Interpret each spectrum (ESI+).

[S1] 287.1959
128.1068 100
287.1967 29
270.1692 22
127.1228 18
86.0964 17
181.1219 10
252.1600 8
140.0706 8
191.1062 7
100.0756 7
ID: Ion C14H27N2O4+, likely [M+H]+ of C14H26N2O4; structure open. Estimated probability 0.75. Retention 3.1 min.
Peaks: 287.1967 C14H27N2O4+ (precursor); 270.1692 C14H24NO4+; 191.1062 C12H15O2+; 181.1219 C11H17O2+; 140.0706 C7H10NO2+; 128.1068 C7H14NO+; 127.1228 C7H15N2+; 100.0756 C5H10NO+; 86.0964 C5H12N+
Structure candidates for C14H26N2O4 [M+H]+, most likely first: CC(=O)NCCCCCNC(=O)CCCCCC(=O)O (in silico) (10%); not listed (90%)

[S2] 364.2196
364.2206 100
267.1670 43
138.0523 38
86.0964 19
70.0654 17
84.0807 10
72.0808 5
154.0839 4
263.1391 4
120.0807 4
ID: Ion C17H31N3NaO4+, likely [M+Na]+ of C17H31N3O4; structure open. Estimated probability 0.96. Retention 2.4 min.
Peaks: 364.2206 C17H31N3NaO4+ (precursor); 267.1670 C12H24N2NaO3+; 263.1391 C14H19N2O3+; 154.0839 C6H13NNaO2+; 138.0523 C5H9NNaO2+; 120.0807 C8H10N+; 86.0964 C5H12N+; 84.0807 C5H10N+; 72.0808 C4H10N+; 70.0654 C4H8N+
Structure candidates for C17H31N3O4 [M+Na]+, most likely first: Ile-Leu-Pro, CCC(C)C(N)C(=O)NC(CC(C)C)C(=O)N1CCCC1C(=O)O (6%); Ile-Ile-Pro, CCC(C)C(N)C(=O)NC(C(=O)N1CCCC1C(=O)O)C(C)CC (5%); not listed (89%)

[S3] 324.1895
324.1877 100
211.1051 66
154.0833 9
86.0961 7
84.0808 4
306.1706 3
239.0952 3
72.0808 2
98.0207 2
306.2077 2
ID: Ion C14H27N3NaO4+, likely [M+Na]+ of C14H27N3O4; structure open. Estimated probability 0.96. Retention 2.7 min.
Peaks: 324.1877 C14H27N3NaO4+ (precursor); 211.1051 C8H16N2NaO3+; 154.0833 C6H13NNaO2+; 86.0961 C5H12N+; 84.0808 C5H10N+

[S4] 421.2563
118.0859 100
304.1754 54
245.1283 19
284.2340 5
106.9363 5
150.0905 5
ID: Unknown. Retention 0.7 min.

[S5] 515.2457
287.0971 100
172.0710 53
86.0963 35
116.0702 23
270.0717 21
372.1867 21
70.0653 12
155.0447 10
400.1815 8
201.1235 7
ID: Ion C21H35N6O9+, likely [M+H]+ of C21H34N6O9; structure open. Estimated probability 0.95. Retention 2.2 min.
Peaks: 400.1815 C16H26N5O7+; 372.1867 C15H26N5O6+; 287.0971 C10H15N4O6+; 270.0717 C10H12N3O6+; 201.1235 C9H17N2O3+; 172.0710 C6H10N3O3+; 155.0447 C6H7N2O3+; 116.0702 C5H10NO2+; 86.0963 C5H12N+; 70.0653 C4H8N+

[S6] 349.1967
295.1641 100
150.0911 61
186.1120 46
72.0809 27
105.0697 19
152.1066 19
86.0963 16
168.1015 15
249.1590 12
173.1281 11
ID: Ion C15H29N2O7+, likely [M+H]+ of C15H28N2O7; structure open. Likely class: Carboxylic acids and derivatives. Estimated probability 0.94. Retention 0.5 min.
Peaks: 295.1641 C15H23N2O4+; 249.1590 C14H21N2O2+; 186.1120 C9H16NO3+; 173.1281 C8H17N2O2+; 168.1015 C9H14NO2+; 152.1066 C9H14NO+; 150.0911 C9H12NO+; 105.0697 C8H9+; 86.0963 C5H12N+; 72.0809 C4H10N+

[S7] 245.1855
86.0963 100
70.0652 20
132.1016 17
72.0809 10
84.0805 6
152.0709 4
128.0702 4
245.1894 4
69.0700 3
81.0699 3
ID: Tentative: H-Leu-Ile-OH (C12H24N2O3, [M+H]+), CCC(C)C(NC(=O)C(N)CC(C)C)C(=O)O, or a close isomer. The spectrum does not separate it from Leucylleucine (CC(C)CC(N)C(=O)NC(CC(C)C)C(=O)O). Retention 2.6 min.
Peaks: 132.1016 C6H14NO2+; 86.0963 C5H12N+; 84.0805 C5H10N+; 72.0809 C4H10N+; 70.0652 C4H8N+; 69.0700 C5H9+

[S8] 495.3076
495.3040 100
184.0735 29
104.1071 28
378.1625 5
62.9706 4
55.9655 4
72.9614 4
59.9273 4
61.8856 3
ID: Unknown. Retention 5.8 min.

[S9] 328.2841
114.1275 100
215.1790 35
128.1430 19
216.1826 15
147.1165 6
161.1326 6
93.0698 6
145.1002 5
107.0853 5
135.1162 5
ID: Best ion formula, uncertain: C19H38NO3+. Estimated probability 0.51. Retention 5.1 min.
Peaks: 215.1790 C16H23+; 161.1326 C12H17+; 147.1165 C11H15+; 145.1002 C11H13+; 135.1162 C10H15+; 128.1430 C8H18N+; 114.1275 C7H16N+; 107.0853 C8H11+; 93.0698 C7H9+

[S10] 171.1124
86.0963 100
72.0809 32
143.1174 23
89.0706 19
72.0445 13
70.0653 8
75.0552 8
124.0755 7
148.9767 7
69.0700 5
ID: The ion is C8H15N2O2+. Estimated probability 1.00. Retention 0.6 min.
Peaks: 143.1174 C7H15N2O+; 124.0755 C7H10NO+; 89.0706 C3H9N2O+; 86.0963 C5H12N+; 75.0552 C2H7N2O+; 72.0809 C4H10N+; 72.0445 C3H6NO+; 70.0653 C4H8N+; 69.0700 C5H9+

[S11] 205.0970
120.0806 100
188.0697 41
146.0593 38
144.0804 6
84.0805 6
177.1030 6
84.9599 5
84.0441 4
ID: The ion is C11H13N2O2+. Estimated probability 1.00. Retention 0.8 min.
Peaks: 188.0697 C11H10NO2+; 146.0593 C9H8NO+; 144.0804 C10H10N+; 120.0806 C8H10N+; 84.0805 C5H10N+
Structure candidates for C11H12N2O2 [M+H]+, most likely first: O=C1CNC(=O)C(Cc2ccccc2)N1 (25%); not listed (75%)

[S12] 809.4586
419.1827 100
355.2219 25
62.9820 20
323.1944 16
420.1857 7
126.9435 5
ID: Unknown. Retention 5.4 min.

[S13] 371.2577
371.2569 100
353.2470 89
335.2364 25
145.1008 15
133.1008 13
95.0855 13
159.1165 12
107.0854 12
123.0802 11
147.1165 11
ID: Level 3: related to the [M+H-H2O]+ ion of ChenoDeoxyCholic acid, CC(CCC(=O)O)C1CCC2C3C(O)CC4CC(O)CCC4(C)C3CCC12C, with -H4 (-4.0313 Da). That gives C24H35O3+. Treat the relationship as a lead only. Retention 4.8 min.
Peaks: 371.2569 C24H35O3+ (precursor); 353.2470 C24H33O2+; 335.2364 C24H31O+; 159.1165 C12H15+; 147.1165 C11H15+; 145.1008 C11H13+; 133.1008 C10H13+; 107.0854 C8H11+; 95.0855 C7H11+

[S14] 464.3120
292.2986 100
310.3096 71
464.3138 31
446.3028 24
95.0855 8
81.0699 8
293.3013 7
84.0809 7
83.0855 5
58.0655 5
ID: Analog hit: LPE O-16:1 | [M+H]+ | delta +26.0157 | +C2H2. Formula C23H46NO6P, [M+H]+. Probably C2H2 more (two carbons and a double bond); the site is not known. The scaffold is a hypothesis. Retention 6.5 min.
Peaks: 464.3138 C23H47NO6P+ (precursor); 446.3028 C23H45NO5P+; 310.3096 C20H40NO+; 292.2986 C20H38N+; 95.0855 C7H11+; 84.0809 C5H10N+; 83.0855 C6H11+; 81.0699 C6H9+

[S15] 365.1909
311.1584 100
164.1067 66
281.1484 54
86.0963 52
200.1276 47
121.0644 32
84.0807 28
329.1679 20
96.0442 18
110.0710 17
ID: Best ion formula, uncertain: C15H29N2O8+. Estimated probability 0.50. Retention 0.4 min.
Peaks: 311.1584 C15H23N2O5+; 281.1484 C14H21N2O4+; 200.1276 C10H18NO3+; 164.1067 C10H14NO+; 121.0644 C8H9O+; 96.0442 C5H6NO+; 86.0963 C5H12N+; 84.0807 C5H10N+

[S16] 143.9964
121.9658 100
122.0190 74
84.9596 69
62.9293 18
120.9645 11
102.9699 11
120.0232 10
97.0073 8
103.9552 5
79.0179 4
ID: Not annotated. Retention 6.0 min.

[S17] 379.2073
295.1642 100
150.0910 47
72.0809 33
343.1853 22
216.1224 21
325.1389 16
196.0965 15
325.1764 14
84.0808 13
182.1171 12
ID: Ion C16H31N2O8+, likely [M+H]+ of C16H30N2O8; structure open. Likely class: Carboxylic acids and derivatives. Estimated probability 0.98. Retention 0.5 min.
Peaks: 343.1853 C16H27N2O6+; 295.1642 C15H23N2O4+; 216.1224 C10H18NO4+; 196.0965 C10H14NO3+; 182.1171 C10H16NO2+; 150.0910 C9H12NO+; 84.0808 C5H10N+; 72.0809 C4H10N+
Structure candidates for C16H30N2O8 [M+H]+, most likely first: CC(C)C(NC(=O)C(NCC(=O)C(O)C(O)C(O)CO)C(C)C)C(=O)O (in silico) (12%); CC(C)C(NC(=O)C(NCC1(O)OC(CO)C(O)C1O)C(C)C)C(=O)O (in silico) (4%); not listed (84%)

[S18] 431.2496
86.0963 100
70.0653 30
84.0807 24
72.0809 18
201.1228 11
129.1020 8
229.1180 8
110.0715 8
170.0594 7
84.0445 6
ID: Ion C19H35N4O7+, likely [M+H]+ of C19H34N4O7; structure open. Estimated probability 0.97. Retention 2.5 min.
Peaks: 229.1180 C10H17N2O4+; 201.1228 C9H17N2O3+; 170.0594 C11H8NO+; 129.1020 C6H13N2O+; 110.0715 C5H8N3+; 86.0963 C5H12N+; 84.0807 C5H10N+; 84.0445 C4H6NO+; 72.0809 C4H10N+; 70.0653 C4H8N+

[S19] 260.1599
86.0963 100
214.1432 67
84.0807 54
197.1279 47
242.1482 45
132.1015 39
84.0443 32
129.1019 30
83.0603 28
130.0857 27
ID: Ion C11H22N3O4+, likely [M+H]+ of C11H21N3O4; structure open. Estimated probability 0.98. Retention 0.6 min.
Peaks: 197.1279 C10H17N2O2+; 132.1015 C6H14NO2+; 130.0857 C6H12NO2+; 129.1019 C6H13N2O+; 86.0963 C5H12N+; 84.0807 C5H10N+; 84.0443 C4H6NO+; 83.0603 C4H7N2+

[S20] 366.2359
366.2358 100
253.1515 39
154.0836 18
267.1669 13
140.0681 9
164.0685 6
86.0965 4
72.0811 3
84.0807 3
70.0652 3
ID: Ion C17H33N3NaO4+, likely [M+Na]+ of C17H33N3O4; structure open. Estimated probability 0.93. Retention 2.8 min.
Peaks: 366.2358 C17H33N3NaO4+ (precursor); 267.1669 C12H24N2NaO3+; 253.1515 C11H22N2NaO3+; 164.0685 C7H11NNaO2+; 154.0836 C6H13NNaO2+; 140.0681 C5H11NNaO2+; 86.0965 C5H12N+; 84.0807 C5H10N+; 72.0811 C4H10N+; 70.0652 C4H8N+

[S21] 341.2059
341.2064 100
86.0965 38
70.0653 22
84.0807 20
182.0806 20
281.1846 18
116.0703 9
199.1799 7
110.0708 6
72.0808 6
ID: Best ion formula, uncertain: C17H29N2O5+. Another ion of the same compound would help confirm this. Estimated probability 0.54. Retention 2.4 min.
Peaks: 341.2064 C17H29N2O5+ (precursor); 281.1846 C15H25N2O3+; 199.1799 C11H23N2O+; 182.0806 C9H12NO3+; 116.0703 C5H10NO2+; 86.0965 C5H12N+; 84.0807 C5H10N+; 72.0808 C4H10N+; 70.0653 C4H8N+

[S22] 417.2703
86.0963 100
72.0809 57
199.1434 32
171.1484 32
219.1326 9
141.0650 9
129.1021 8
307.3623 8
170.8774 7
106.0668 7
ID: Ion C19H37N4O6+, likely [M+H]+ of C19H36N4O6; structure open. Estimated probability 0.97. Retention 1.9 min.
Peaks: 219.1326 C9H19N2O4+; 199.1434 C10H19N2O2+; 171.1484 C9H19N2O+; 141.0650 C6H9N2O2+; 129.1021 C6H13N2O+; 86.0963 C5H12N+; 72.0809 C4H10N+
Structure candidates for C19H36N4O6 [M+H]+, most likely first: CCC(C)C(NC(=O)C(NC(=O)C(N)C(C)C)C(C)C)C(=O)NC(CO)C(=O)O (in silico) (8%); CC(C)CC(NC(=O)C(NC(=O)C(N)C(C)C)C(C)C)C(=O)NC(CO)C(=O)O (in silico) (3%); not listed (89%)

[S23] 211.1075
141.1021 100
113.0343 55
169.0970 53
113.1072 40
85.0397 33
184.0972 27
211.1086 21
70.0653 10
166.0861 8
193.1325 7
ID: The ion is C10H15N2O3+. Estimated probability 0.94. Retention 1.1 min.
Peaks: 211.1086 C10H15N2O3+ (precursor); 184.0972 C9H14NO3+; 169.0970 C8H13N2O2+; 166.0861 C9H12NO2+; 141.1021 C7H13N2O+; 113.1072 C6H13N2+; 113.0343 C4H5N2O2+; 85.0397 C3H5N2O+; 70.0653 C4H8N+

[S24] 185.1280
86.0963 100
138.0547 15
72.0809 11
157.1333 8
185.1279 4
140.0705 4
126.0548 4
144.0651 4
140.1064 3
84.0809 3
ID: The ion is C9H17N2O2+. Estimated probability 0.98. Retention 0.5 min.
Peaks: 185.1279 C9H17N2O2+ (precursor); 157.1333 C8H17N2O+; 140.0705 C7H10NO2+; 86.0963 C5H12N+; 72.0809 C4H10N+

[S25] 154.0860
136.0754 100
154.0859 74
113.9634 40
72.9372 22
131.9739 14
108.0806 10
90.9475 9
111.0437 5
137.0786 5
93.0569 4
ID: The ion is C8H12NO2+. Estimated probability 1.00. Retention 0.6 min.
Peaks: 154.0859 C8H12NO2+ (precursor); 136.0754 C8H10NO+; 111.0437 C6H7O2+; 108.0806 C7H10N+

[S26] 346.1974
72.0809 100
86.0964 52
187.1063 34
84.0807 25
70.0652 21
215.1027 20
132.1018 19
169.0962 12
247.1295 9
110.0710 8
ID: Ion C15H28N3O6+, likely [M+H]+ of C15H27N3O6; structure open. Estimated probability 0.96. Retention 2.3 min.
Peaks: 215.1027 C9H15N2O4+; 187.1063 C8H15N2O3+; 169.0962 C8H13N2O2+; 132.1018 C6H14NO2+; 110.0710 C5H8N3+; 86.0964 C5H12N+; 84.0807 C5H10N+; 72.0809 C4H10N+; 70.0652 C4H8N+
Structure candidates for C15H27N3O6 [M+H]+, most likely first: Val-Asp-Ile, CCC(C)C(NC(=O)C(CC(=O)O)NC(=O)C(N)C(C)C)C(=O)O (9%); Val-Asp-Leu, CC(C)CC(NC(=O)C(CC(=O)O)NC(=O)C(N)C(C)C)C(=O)O (7%); not listed (84%)

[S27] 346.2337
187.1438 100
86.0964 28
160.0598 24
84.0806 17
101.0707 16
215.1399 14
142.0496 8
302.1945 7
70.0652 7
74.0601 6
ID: Ion C16H32N3O5+, likely [M+H]+ of C16H31N3O5; structure open. Likely class: Polypeptides. Estimated probability 0.97. Retention 2.6 min.
Peaks: 302.1945 C15H28NO5+; 187.1438 C9H19N2O2+; 160.0598 C6H10NO4+; 142.0496 C6H8NO3+; 101.0707 C4H9N2O+; 86.0964 C5H12N+; 84.0806 C5H10N+; 74.0601 C3H8NO+; 70.0652 C4H8N+

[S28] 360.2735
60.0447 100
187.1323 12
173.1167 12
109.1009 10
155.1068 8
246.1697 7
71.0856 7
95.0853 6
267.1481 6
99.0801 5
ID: The ion is C19H38NO5+. Estimated probability 0.97. Retention 4.3 min.
Peaks: 246.1697 C12H24NO4+; 187.1323 C10H19O3+; 173.1167 C9H17O3+; 155.1068 C9H15O2+; 109.1009 C8H13+; 99.0801 C6H11O+; 95.0853 C7H11+; 71.0856 C5H11+; 60.0447 C2H6NO+

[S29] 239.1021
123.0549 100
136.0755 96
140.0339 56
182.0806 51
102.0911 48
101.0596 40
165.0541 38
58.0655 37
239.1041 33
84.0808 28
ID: Ion C11H15N2O4+, likely [M+H]+ of C11H14N2O4; structure open. Likely class: Carboxylic acids and derivatives. Estimated probability 0.94. Retention 0.4 min.
Peaks: 239.1041 C11H15N2O4+ (precursor); 182.0806 C9H12NO3+; 165.0541 C9H9O3+; 140.0339 C6H6NO3+; 136.0755 C8H10NO+; 123.0549 C6H7N2O+; 102.0911 C5H12NO+; 101.0596 C5H9O2+; 84.0808 C5H10N+; 58.0655 C3H8N+
Structure candidates for C11H14N2O4 [M+H]+, most likely first: Gly-Tyr, NCC(=O)NC(Cc1ccc(O)cc1)C(=O)O (28%); not listed (72%)

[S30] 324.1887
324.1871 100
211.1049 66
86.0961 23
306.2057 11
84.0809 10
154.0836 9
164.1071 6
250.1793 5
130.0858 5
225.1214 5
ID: Ion C14H27N3NaO4+, likely [M+Na]+ of C14H27N3O4; structure open. Estimated probability 0.95. Retention 2.1 min.
Peaks: 324.1871 C14H27N3NaO4+ (precursor); 225.1214 C9H18N2NaO3+; 211.1049 C8H16N2NaO3+; 164.1071 C10H14NO+; 154.0836 C6H13NNaO2+; 130.0858 C6H12NO2+; 86.0961 C5H12N+; 84.0809 C5H10N+

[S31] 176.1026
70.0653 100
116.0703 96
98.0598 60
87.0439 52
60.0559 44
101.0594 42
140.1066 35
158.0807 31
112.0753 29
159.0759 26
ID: Ion C6H14N3O3+, likely [M+H]+ of C6H13N3O3; structure open. Estimated probability 0.72. Retention 0.3 min.
Peaks: 159.0759 C6H11N2O3+; 116.0703 C5H10NO2+; 101.0594 C5H9O2+; 98.0598 C5H8NO+; 87.0439 C4H7O2+; 70.0653 C4H8N+
Structure candidates for C6H13N3O3 [M+H]+, most likely first: Citrulline, NC(=O)NCCCC(N)C(=O)O (47%); 5-Guanidino-2-hydroxypentanoic acid, N=C(N)NCCCC(O)C(=O)O (6%); not listed (47%)

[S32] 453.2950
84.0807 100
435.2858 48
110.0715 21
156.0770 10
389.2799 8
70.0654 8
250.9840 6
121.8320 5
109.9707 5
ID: Formula C24H40N2O6 ([M+H]+), rings plus double bonds: 6. No structure assigned. Retention 3.8 min.
Peaks: 435.2858 C24H39N2O5+; 389.2799 C23H37N2O3+; 84.0807 C5H10N+; 70.0654 C4H8N+

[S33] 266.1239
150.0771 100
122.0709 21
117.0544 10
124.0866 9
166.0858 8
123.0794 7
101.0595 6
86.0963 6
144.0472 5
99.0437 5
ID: Ion C11H16N5O3+, likely [M+H]+ of C11H15N5O3; structure open. Estimated probability 0.93. Retention 0.5 min.
Peaks: 166.0858 C9H12NO2+; 150.0771 C6H8N5+; 124.0866 C6H10N3+; 123.0794 C8H11O+; 122.0709 C6H8N3+; 117.0544 C5H9O3+; 101.0595 C5H9O2+; 99.0437 C5H7O2+; 86.0963 C5H12N+
Structure candidates for C11H15N5O3 [M+H]+, most likely first: N6-Methyl-deoxyadenosine, CNc1ncnc2c1ncn2C1CC(O)C(CO)O1 (22%); not listed (78%)

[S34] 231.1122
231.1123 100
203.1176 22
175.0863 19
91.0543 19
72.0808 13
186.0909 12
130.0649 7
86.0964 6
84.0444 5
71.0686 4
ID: The ion is C13H15N2O2+. Estimated probability 0.99. Retention 3.2 min.
Peaks: 231.1123 C13H15N2O2+ (precursor); 203.1176 C12H15N2O+; 186.0909 C12H12NO+; 175.0863 C10H11N2O+; 130.0649 C9H8N+; 91.0543 C7H7+; 84.0444 C4H6NO+; 72.0808 C4H10N+

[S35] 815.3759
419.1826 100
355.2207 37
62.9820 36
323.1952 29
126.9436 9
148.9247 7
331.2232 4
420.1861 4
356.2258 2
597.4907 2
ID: Unknown. Retention 5.4 min.

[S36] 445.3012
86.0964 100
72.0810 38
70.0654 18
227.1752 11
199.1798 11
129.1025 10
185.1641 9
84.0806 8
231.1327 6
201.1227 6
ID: Ion C21H41N4O6+, likely [M+H]+ of C21H40N4O6; structure open. Estimated probability 0.95. Retention 2.5 min.
Peaks: 231.1327 C10H19N2O4+; 227.1752 C12H23N2O2+; 201.1227 C9H17N2O3+; 199.1798 C11H23N2O+; 185.1641 C10H21N2O+; 129.1025 C6H13N2O+; 86.0964 C5H12N+; 84.0806 C5H10N+; 72.0810 C4H10N+; 70.0654 C4H8N+

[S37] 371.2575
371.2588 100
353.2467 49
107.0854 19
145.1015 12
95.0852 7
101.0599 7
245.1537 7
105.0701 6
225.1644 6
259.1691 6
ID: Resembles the [M+H-2H2O]+ spectrum of cholic acid (CC(CCC(=O)O)C1CCC2C3C(O)CC4CC(O)CCC4(C)C3CC(O)C12C, m/z 373.2737); the precursor differs by -H2. Ion formula C24H35O3+. The scaffold is a hypothesis. Retention 4.2 min.
Peaks: 371.2588 C24H35O3+ (precursor); 353.2467 C24H33O2+; 259.1691 C17H23O2+; 245.1537 C16H21O2+; 145.1015 C11H13+; 107.0854 C8H11+; 105.0701 C8H9+; 101.0599 C5H9O2+; 95.0852 C7H11+

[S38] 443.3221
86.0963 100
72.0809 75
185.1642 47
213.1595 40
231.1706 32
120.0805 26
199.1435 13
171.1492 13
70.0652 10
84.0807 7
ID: Ion C22H43N4O5+, likely [M+H]+ of C22H42N4O5; structure open. Likely class: Polypeptides. Estimated probability 0.97. Retention 3.2 min.
Peaks: 231.1706 C11H23N2O3+; 213.1595 C11H21N2O2+; 199.1435 C10H19N2O2+; 185.1642 C10H21N2O+; 171.1492 C9H19N2O+; 120.0805 C8H10N+; 86.0963 C5H12N+; 84.0807 C5H10N+; 72.0809 C4H10N+; 70.0652 C4H8N+

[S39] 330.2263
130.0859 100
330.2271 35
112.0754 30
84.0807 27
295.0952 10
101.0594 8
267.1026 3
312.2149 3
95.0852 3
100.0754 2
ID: Ion C17H32NO5+, likely [M+H]+ of C17H31NO5; structure open. Estimated probability 0.78. Retention 3.4 min.
Peaks: 330.2271 C17H32NO5+ (precursor); 130.0859 C6H12NO2+; 112.0754 C6H10NO+; 101.0594 C5H9O2+; 84.0807 C5H10N+

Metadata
Organism: Mus musculus
Acquired on: Q Exactive
Material: stool
Method: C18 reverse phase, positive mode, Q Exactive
Time: necropsy
Treatment: BBS (control)
Latitude and longitude as deposited: 42.06 N, 87.67 W
Strain: C57BL/6N
Extract: methanol-water (1:1)
Sleep: sleep deprivation
Project: ONR Primary - Stool
Tags: sleep, GNPS, ONR, Stool, Metabolomics
MassIVE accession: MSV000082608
